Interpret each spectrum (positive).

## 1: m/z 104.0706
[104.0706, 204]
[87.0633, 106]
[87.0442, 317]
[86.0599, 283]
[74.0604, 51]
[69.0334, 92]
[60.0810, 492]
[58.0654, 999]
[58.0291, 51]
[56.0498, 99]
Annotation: Ion C4H10NO2+, likely [M+H]+ of C4H9NO2; structure open. RT = 699 s

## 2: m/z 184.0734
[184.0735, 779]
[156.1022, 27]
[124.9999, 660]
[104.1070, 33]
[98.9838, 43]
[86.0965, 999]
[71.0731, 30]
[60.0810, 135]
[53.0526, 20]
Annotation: Composition C5H15NO4P+; not identified further. RT = 701 s

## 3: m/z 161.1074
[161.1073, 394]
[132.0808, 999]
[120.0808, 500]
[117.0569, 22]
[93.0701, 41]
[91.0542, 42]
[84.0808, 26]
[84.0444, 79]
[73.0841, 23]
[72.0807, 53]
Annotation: Composition C10H13N2+; not identified further. RT = 701 s

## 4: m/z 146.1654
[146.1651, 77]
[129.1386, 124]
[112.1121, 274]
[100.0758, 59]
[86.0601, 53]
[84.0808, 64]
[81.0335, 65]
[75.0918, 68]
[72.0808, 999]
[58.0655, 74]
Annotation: spermidine, NCCCCNCCCN or a close isomer (C7H19N3, [M+H]+). Class: Organonitrogen compounds. RT = 705 s.
Ranked candidates for C7H19N3 [M+H]+: spermidine, NCCCCNCCCN: 46%; something else: 54%

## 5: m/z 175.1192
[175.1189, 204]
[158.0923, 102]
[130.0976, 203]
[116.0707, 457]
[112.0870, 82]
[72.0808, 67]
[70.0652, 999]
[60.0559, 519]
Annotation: Neutral formula C6H14N4O2 ([M+H]+); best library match Arginine, SMILES N=C(N)NCCCC(N)C(=O)O. Class: Organic acids and derivatives > Carboxylic acids and derivatives. RT = 709 s

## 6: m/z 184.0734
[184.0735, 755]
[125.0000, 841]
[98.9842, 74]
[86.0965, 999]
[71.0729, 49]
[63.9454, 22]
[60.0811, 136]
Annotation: Composition C5H15NO4P+; not identified further. RT = 713 s

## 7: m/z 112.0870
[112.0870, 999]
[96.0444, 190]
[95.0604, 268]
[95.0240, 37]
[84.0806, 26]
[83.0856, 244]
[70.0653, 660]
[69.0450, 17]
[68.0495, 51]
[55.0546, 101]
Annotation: Ion C5H10N3+, likely [M+H]+ of C5H9N3; structure open. RT = 713 s.
Ranked candidates for C5H9N3 [M+H]+: 2,5-dihydropyrrole-1-carboximidamide, N=C(N)N1CC=CC1: 23%; 5-imino-3,4-dihydro-2H-pyridin-6-amine, N=C1CCCN=C1N: 13%; 6-methyl-4,5-dihydropyrimidin-2-amine, CC1=NC(N)=NCC1: 7%; something else: 57%

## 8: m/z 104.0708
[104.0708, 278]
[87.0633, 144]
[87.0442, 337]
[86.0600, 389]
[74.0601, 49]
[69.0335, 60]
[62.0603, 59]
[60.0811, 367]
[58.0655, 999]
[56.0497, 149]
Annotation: Ion C4H10NO2+, likely [M+H]+ of C4H9NO2; structure open. RT = 713 s

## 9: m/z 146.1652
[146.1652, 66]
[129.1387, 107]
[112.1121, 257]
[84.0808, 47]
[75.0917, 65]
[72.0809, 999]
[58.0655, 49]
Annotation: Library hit: spermidine; C7H19N3; [M+H]+; NCCCCNCCCN. No standard was run, so an isomer is possible. Class: Organic nitrogen compounds > Organonitrogen compounds. RT = 717 s

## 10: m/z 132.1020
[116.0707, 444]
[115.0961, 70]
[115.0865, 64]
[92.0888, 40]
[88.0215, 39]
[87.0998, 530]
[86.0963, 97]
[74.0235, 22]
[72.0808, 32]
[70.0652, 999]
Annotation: Ion C6H14NO2+, likely [M+H]+ of C6H13NO2; structure open. Class: Carboxylic acids and derivatives. RT = 717 s.
Ranked candidates for C6H13NO2 [M+H]+: Leucine, CC(C)CC(N)C(=O)O: 28%; Isoleucine, CCC(C)C(N)C(=O)O: 5%; something else: 67%

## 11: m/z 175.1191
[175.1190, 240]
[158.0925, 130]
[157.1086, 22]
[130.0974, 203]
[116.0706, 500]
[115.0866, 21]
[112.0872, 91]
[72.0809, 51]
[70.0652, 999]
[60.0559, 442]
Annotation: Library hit: Arginine; C6H14N4O2; [M+H]+; N=C(N)NCCCC(N)C(=O)O. Isomers are not excluded. (Carboxylic acids and derivatives). RT = 721 s

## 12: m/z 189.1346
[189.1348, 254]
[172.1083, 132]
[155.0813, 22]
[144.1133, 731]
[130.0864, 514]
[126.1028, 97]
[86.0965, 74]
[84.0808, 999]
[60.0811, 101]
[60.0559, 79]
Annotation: Homoarginine, C7H16N4O2, [M+H]+, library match (level 2). SMILES NC(N)=NCCCCC(N)C(=O)O Isomers are not excluded. Class: Organic acids and derivatives > Carboxylic acids and derivatives. RT = 723 s

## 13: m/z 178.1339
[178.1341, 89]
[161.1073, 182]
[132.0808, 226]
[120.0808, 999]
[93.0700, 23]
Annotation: [M+H]+ of N-(3-(aminomethyl)benzyl)acetamidine (C10H15N3); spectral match. CC(N)=NCc1cccc(CN)c1. (Benzenoids / Benzene and substituted derivatives). RT = 723 s

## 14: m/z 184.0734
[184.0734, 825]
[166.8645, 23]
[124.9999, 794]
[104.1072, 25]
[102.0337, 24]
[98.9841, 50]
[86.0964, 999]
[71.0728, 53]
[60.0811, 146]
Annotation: Composition C5H15NO4P+; not identified further. RT = 725 s

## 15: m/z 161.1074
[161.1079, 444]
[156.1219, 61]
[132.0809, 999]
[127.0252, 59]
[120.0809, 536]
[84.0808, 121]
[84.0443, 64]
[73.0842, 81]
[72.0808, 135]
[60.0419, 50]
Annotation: Composition C10H13N2+; not identified further. RT = 726 s

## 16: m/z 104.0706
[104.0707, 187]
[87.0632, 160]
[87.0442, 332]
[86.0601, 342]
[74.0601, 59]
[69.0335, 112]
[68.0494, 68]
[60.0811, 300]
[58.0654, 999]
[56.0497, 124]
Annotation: Ion C4H10NO2+, likely [M+H]+ of C4H9NO2; structure open. RT = 727 s

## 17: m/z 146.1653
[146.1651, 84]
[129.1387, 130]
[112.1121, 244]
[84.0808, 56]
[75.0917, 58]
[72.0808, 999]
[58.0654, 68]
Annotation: Neutral formula C7H19N3 ([M+H]+); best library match spermidine, SMILES NCCCCNCCCN. Class: Organonitrogen compounds. RT = 728 s

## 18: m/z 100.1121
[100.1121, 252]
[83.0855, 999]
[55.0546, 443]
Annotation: Composition C6H14N+; not identified further. RT = 729 s

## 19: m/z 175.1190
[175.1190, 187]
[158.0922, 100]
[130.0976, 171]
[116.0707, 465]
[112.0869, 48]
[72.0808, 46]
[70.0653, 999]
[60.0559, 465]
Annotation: Neutral formula C6H14N4O2 ([M+H]+); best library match Arginine, SMILES C(N)(CCCNC(=N)N)C(=O)O. Belongs to Organic acids and derivatives > Carboxylic acids and derivatives. RT = 732 s

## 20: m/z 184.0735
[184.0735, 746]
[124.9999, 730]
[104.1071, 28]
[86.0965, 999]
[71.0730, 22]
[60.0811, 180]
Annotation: Composition C5H15NO4P+; not identified further. RT = 736 s

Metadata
Organism or sample type: Mus musculus
Instrument: Q Exactive
Material: bone marrow-derived macrophages
Method: Q Exactive; 13C6-glucose labelling
Title: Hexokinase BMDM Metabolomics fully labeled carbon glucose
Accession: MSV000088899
